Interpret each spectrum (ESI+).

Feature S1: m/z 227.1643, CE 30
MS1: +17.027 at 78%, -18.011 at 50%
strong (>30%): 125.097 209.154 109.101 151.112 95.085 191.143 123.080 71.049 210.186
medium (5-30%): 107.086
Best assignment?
C13H23O3+; most likely C13H22O3 as [M+H]+. No structure assigned. It comes off at 73 s.

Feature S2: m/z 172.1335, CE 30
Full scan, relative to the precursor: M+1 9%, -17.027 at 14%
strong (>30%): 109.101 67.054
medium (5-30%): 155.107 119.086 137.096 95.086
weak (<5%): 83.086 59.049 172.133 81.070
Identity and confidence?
Ion formula C9H18NO2+; adduct and structure open. It comes off at 73 s.

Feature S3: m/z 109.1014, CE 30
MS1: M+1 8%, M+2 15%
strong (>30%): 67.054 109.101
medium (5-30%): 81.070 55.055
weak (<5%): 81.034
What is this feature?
Ion formula C8H13+; adduct and structure open. It comes off at 74 s.

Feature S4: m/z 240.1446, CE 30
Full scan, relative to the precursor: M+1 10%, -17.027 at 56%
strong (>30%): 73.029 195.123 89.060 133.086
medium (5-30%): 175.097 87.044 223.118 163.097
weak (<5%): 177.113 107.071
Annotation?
Ion formula C9H22NO6+; adduct and structure open. Class: Carboxylic acids and derivatives. It comes off at 74 s.

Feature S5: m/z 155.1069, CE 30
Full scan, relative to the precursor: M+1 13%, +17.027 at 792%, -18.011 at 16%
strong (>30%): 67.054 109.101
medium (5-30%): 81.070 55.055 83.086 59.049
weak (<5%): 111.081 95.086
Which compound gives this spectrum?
Ion formula C9H15O2+; adduct and structure open. Possibly formed in the source. It comes off at 74 s.

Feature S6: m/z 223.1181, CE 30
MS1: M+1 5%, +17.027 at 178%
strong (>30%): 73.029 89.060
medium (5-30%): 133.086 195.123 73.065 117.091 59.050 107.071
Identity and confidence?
Ion formula C9H19O6+; adduct and structure open. Class: Carboxylic acids and derivatives. It comes off at 74 s.

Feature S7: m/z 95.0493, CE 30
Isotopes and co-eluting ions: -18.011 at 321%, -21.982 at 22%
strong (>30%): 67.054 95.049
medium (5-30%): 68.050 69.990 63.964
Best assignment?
Ion formula C6H7O+; adduct and structure open. It comes off at 75 s.

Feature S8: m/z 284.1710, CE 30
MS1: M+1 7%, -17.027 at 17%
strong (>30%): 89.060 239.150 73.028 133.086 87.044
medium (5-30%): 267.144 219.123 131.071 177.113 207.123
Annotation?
Ion formula C11H26NO7+; adduct and structure open. Class: Carboxylic acids and derivatives. It comes off at 75 s.

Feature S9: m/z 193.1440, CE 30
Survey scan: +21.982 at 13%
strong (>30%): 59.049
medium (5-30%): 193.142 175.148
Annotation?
C9H21O4+; most likely C9H20O4 as [M+H]+. No structure assigned. It comes off at 75 s.
Candidates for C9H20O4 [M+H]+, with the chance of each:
- 2-[2-(2-hydroxypropoxy)propoxy]propan-1-ol, CC(O)COC(C)COC(C)CO: 19%
- 1-[2-(2-hydroxypropoxy)propoxy]propan-2-ol, CC(O)COCC(C)OCC(C)O: 10%
- 3-[3-(3-hydroxypropoxy)propoxy]propan-1-ol, OCCCOCCCOCCCO: 7%
- not listed: 64%

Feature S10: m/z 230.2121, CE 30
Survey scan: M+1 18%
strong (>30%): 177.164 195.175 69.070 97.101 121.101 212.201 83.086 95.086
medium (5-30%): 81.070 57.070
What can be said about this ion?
C13H28NO2+; most likely C13H27NO2 as [M+H]+. No structure assigned. It comes off at 76 s.
Candidates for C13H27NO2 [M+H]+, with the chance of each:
- NC(=O)CCCCCCCCCCCCO (in silico): 7%
- 13-amino-tridecanoic acid, NCCCCCCCCCCCCC(=O)O: 5%
- 12-aminotridecanoic acid, CC(N)CCCCCCCCCCC(=O)O: 5%
- not listed: 83%

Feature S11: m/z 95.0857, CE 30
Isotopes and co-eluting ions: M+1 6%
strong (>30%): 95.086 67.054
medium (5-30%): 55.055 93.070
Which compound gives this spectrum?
Ion formula C7H11+; adduct and structure open. It comes off at 76 s.

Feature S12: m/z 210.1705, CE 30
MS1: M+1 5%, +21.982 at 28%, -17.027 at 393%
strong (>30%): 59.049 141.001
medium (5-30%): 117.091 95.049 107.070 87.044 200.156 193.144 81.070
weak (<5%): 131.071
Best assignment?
C9H24NO4+; most likely C9H20O4 as [M+NH4]+. No structure assigned. It comes off at 77 s.

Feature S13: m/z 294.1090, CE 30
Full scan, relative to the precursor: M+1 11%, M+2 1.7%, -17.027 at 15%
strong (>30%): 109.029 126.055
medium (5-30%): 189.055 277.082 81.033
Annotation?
C13H16N3O5+; most likely C13H12N2O5 as [M+NH4]+. No structure assigned. It comes off at 78 s.
Candidates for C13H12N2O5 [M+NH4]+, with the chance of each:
- O=Cc1ccc(CNC(=O)NCc2ccc(C=O)o2)o1 (in silico): 12%
- not listed: 88%

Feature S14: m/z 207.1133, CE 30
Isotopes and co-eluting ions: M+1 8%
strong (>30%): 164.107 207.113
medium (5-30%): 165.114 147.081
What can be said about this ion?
Tentative composition C11H15N2O2+. It comes off at 78 s.
Candidates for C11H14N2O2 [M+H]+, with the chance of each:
- 4-(4-methoxy-3-methylphenyl)-4,5-dihydro-1,3-oxazol-2-amine, COc1ccc(C2COC(N)=N2)cc1C: 12%
- not listed: 88%

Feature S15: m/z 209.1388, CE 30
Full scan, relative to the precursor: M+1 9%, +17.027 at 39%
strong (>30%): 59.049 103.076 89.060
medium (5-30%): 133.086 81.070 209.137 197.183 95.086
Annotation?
Ion formula C9H21O5+; adduct and structure open. It comes off at 79 s.

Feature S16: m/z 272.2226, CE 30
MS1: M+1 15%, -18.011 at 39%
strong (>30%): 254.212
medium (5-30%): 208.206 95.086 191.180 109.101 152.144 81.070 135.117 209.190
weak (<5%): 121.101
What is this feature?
C15H30NO3+; most likely C15H29NO3 as [M+H]+. No structure assigned. It comes off at 80 s.
Candidates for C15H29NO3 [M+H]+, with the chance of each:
- 15-amino-15-oxopentadecanoic acid, NC(=O)CCCCCCCCCCCCCC(=O)O (in silico): 16%
- not listed: 84%

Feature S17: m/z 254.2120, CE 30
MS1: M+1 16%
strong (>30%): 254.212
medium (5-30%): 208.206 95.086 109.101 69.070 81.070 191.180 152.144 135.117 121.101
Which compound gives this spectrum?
Ion formula C15H28NO2+; adduct and structure open. Possibly an in-source product of S16. It comes off at 80 s.

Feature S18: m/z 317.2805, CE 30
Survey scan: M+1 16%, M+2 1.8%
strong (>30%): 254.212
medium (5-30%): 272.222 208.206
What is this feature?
Ion formula C17H37N2O3+; adduct and structure open. It comes off at 80 s.

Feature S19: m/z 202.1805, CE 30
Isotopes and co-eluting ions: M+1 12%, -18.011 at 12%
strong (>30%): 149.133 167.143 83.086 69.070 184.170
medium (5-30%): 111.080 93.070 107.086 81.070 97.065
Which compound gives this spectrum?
Ion formula C11H24NO2+; adduct and structure open. It comes off at 81 s.

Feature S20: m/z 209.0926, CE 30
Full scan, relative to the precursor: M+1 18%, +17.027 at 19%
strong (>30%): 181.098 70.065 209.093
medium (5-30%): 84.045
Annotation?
Tentative composition C10H13N2O3+. It comes off at 81 s.
Candidates, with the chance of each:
- Cyclo(Pro-Glu), O=C(O)CCC1NC(=O)C2CCCN2C1=O as [M+H-H2O]+: 49%
- 1,7-diazatricyclo[7.3.0.03,7]dodecane-2,6,8-trione, O=C1C2CCC(=O)N2C(=O)C2CCCN12 as [M+H]+: 14%
- not listed: 37%

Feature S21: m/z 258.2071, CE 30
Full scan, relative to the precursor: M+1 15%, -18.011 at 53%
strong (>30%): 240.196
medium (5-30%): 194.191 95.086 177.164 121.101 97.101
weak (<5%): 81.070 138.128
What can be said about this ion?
C14H28NO3+; most likely C14H27NO3 as [M+H]+. No structure assigned. It comes off at 82 s.
Candidates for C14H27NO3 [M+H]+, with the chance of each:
- 14-amino-14-oxotetradecanoic acid, NC(=O)CCCCCCCCCCCCC(=O)O (in silico): 12%
- 14-amino-7-oxotetradecanoic acid, NCCCCCCCC(=O)CCCCCC(=O)O: 6%
- not listed: 82%

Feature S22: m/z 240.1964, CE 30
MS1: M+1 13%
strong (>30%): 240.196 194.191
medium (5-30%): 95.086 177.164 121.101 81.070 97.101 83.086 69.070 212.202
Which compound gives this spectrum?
Ion formula C14H26NO2+; adduct and structure open. Possibly an in-source product of S21. It comes off at 82 s.

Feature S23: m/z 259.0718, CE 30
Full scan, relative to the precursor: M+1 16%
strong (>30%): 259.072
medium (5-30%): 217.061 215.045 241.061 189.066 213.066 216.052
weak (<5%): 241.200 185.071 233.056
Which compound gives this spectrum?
C13H11N2O4+; most likely C13H10N2O4 as [M+H]+. No structure assigned. It comes off at 82 s.

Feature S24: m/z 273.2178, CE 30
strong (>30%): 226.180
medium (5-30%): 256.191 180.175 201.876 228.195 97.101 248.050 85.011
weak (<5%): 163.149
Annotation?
Ion formula C14H29N2O3+; adduct and structure open. It comes off at 83 s.

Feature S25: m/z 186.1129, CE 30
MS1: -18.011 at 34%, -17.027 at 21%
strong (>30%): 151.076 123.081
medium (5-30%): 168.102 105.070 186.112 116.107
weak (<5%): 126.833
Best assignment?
Ion formula C9H16NO3+; adduct and structure open. It comes off at 83 s.

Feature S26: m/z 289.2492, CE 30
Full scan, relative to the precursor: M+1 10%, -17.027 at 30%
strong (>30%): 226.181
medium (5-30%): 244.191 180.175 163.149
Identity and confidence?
Tentative composition C15H33N2O3+. It comes off at 83 s.

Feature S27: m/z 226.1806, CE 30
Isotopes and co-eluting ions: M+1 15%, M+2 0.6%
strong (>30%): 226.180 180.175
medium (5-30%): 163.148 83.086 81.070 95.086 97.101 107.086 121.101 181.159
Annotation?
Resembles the [M+H-H2O]+ spectrum of FA 13:1;O2 (m/z 227.1642); the precursor differs by +HN -O. That gives C13H24NO2+. Reads as O replaced by NH (such as acid to amide). The link is tentative. Co-elutes with S24, which gives this ion as a fragment: possibly formed in the source. It comes off at 84 s.

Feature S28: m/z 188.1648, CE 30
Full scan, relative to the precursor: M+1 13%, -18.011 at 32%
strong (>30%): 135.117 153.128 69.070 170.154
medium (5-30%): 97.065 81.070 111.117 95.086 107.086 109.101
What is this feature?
C10H22NO2+; most likely C10H21NO2 as [M+H]+. No structure assigned. It comes off at 84 s.

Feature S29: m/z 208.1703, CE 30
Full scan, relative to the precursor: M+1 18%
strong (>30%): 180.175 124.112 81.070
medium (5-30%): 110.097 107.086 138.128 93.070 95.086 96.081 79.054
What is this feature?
Ion formula C13H22NO+; adduct and structure open. It comes off at 84 s.

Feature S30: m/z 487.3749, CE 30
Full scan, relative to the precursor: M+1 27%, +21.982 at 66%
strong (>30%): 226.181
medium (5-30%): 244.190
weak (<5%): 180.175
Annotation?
Ion formula C26H51N2O6+; adduct and structure open. It comes off at 85 s.

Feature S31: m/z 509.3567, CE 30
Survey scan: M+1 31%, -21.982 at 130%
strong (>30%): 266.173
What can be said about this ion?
Ion formula C26H50N2NaO6+; adduct and structure open. This ion alone may not settle the call. It comes off at 85 s.

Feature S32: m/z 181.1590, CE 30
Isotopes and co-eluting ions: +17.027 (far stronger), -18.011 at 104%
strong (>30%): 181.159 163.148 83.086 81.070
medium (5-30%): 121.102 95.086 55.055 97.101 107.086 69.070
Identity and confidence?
Ion formula C12H21O+; adduct and structure open. It comes off at 85 s.

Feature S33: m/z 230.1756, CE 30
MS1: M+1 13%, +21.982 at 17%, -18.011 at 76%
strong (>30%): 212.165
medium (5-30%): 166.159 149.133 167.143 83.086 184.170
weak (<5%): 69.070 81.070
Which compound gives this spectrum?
C12H24NO3+; most likely C12H23NO3 as [M+H]+. No structure assigned. It comes off at 87 s.
Candidates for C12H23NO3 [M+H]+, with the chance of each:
- 12-amino-12-oxododecanoic acid, NC(=O)CCCCCCCCCCC(=O)O (in silico): 21%
- not listed: 79%

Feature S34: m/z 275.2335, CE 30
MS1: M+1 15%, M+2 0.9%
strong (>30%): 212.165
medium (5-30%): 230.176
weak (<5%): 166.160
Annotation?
C14H31N2O3+; most likely C14H27NO3 as [M+NH4]+. No structure assigned. It comes off at 88 s.
Candidates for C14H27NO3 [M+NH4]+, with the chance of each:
- 12-(dimethylamino)-12-oxododecanoic acid, CN(C)C(=O)CCCCCCCCCCC(=O)O: 25%
- 12-(ethylamino)-12-oxododecanoic acid, CCNC(=O)CCCCCCCCCCC(=O)O: 21%
- N-Lauroylglycine, CCCCCCCCCCCC(=O)NCC(=O)O: 3%
- not listed: 51%

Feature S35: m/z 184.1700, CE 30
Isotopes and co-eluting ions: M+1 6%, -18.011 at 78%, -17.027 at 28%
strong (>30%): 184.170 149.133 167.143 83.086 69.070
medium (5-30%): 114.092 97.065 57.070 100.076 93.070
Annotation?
Ion formula C11H22NO+; adduct and structure open. It comes off at 88 s.

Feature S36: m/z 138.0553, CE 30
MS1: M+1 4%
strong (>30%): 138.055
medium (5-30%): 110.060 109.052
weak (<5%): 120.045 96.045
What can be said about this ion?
Ion formula C7H8NO2+; adduct and structure open. It comes off at 89 s.

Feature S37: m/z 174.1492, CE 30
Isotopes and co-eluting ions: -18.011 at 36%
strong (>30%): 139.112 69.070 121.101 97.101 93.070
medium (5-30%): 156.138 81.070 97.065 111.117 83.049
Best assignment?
C9H20NO2+; most likely C9H19NO2 as [M+H]+. No structure assigned. It comes off at 89 s.

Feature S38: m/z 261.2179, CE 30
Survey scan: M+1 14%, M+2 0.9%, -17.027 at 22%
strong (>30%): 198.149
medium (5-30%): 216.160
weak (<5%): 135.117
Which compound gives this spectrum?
Ion formula C13H29N2O3+; adduct and structure open. It comes off at 90 s.

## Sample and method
Sample origin: Homo sapiens
Acquired on: Thermo Q Exactive Plus Orbitrap
Time: time point 2
Material: jejunum lumen supernatant
Method: HILIC, positive mode
Sample: factor: Time point 2
Dataset: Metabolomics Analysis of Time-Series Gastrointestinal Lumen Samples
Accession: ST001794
